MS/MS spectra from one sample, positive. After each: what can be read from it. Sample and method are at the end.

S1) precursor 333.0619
abundant [> 20 %]: 333.063 [C12H14N4NaO4S+ precursor]
less abundant [5–20 %]: 108.046 [C6H6NO+]; 156.009; 156.077 [C6H10N3O2+]; 331.211
low abundance [≤ 5 %]: 92.052; 155.069; 157.079; 202.108; 212.026 [C9H7N3NaS+]; 245.106; 311.078
Interpretation: Ion C12H14N4NaO4S+, likely [M+Na]+ of C12H14N4O4S; structure open. Class: Benzene and substituted derivatives. Estimated probability 0.94. RT 3.8 min.
Candidates for C12H14N4O4S [M+Na]+, with the chance of each: Sulfadimethoxine, COc1cc(NS(=O)(=O)c2ccc(N)cc2)nc(OC)n1 30%; Sulfadoxine, COc1ncnc(NS(=O)(=O)c2ccc(N)cc2)c1OC 11%; sulphamoprine, COc1cc(OC)nc(NS(=O)(=O)c2ccc(N)cc2)n1 6%; other 53%

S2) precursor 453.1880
abundant [> 20 %]: 453.190 [C24H30NaO7+ precursor]
less abundant [5–20 %]: 133.065 [C9H9O+]; 319.115 [C15H20NaO6+]; 331.213
Interpretation: Ion formula C24H30NaO7+; adduct and structure open. Estimated probability 0.91. RT 5.6 min.

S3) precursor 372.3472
abundant [> 20 %]: 283.263 [C18H35O2+ loss of C4H11NO]
less abundant [5–20 %]: 284.267; 372.348 [C22H46NO3+ precursor]
low abundance [≤ 5 %]: 143.082; 145.096
Interpretation: Ion formula C22H46NO3+; adduct and structure open. Estimated probability 0.99. RT 7.0 min.

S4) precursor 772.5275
abundant [> 20 %]: 184.073
less abundant [5–20 %]: 164.008 [C2H8NNaO4P+]; 185.075; 195.005; 226.950; 385.271; 631.505; 729.484 [C41H71NaO7P+ loss of C2H5N]; 730.489; 769.501; 772.527 [C43H76NNaO7P+ precursor]
low abundance [≤ 5 %]: 86.097; 93.070; 97.102; 120.966; 124.999; 186.077; 339.285; 386.285; 463.222; 610.525; 629.555; 632.505; 709.514; 731.500; 770.501; 770.599
Interpretation: Ion formula C43H76NNaO7P+; adduct and structure open. This ion alone may not settle the call. Estimated probability 0.90. RT 8.2 min.

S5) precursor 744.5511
abundant [> 20 %]: 184.072 [C5H15NO4P+]; 601.516
less abundant [5–20 %]: 164.008; 185.075; 602.522; 703.467
low abundance [≤ 5 %]: 120.966; 279.267; 603.530; 605.493; 605.548; 704.463; 744.551 [C41H79NO8P+ precursor]
Interpretation: Ion formula C41H79NO8P+; adduct and structure open. Class: Glycerophospholipids. Estimated probability 0.99. RT 8.8 min.

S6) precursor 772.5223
abundant [> 20 %]: 184.072
less abundant [5–20 %]: 120.966; 164.007; 185.076; 628.539; 629.547; 729.483 [C41H71NaO7P+ loss of C2H5N]; 730.483; 769.493; 772.523 [C43H76NNaO7P+ precursor]
low abundance [≤ 5 %]: 146.982; 195.001; 226.950; 361.273; 362.927; 385.270; 463.223; 589.466; 627.534; 631.500; 632.516; 710.515; 768.500; 769.583; 770.497; 770.561
Interpretation: Ion formula C43H76NNaO7P+; adduct and structure open. Class: Glycerophospholipids. This ion alone may not settle the call. Estimated probability 0.94. RT 8.8 min.

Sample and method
Sample origin: Mus musculus
Instrument: impact
Preparation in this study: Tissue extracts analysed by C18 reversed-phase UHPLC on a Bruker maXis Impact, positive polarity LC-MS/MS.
Method: C18 RP-UHPLC positive maXis Impact
Treatment: GBS colonization
Material: vagina
Repository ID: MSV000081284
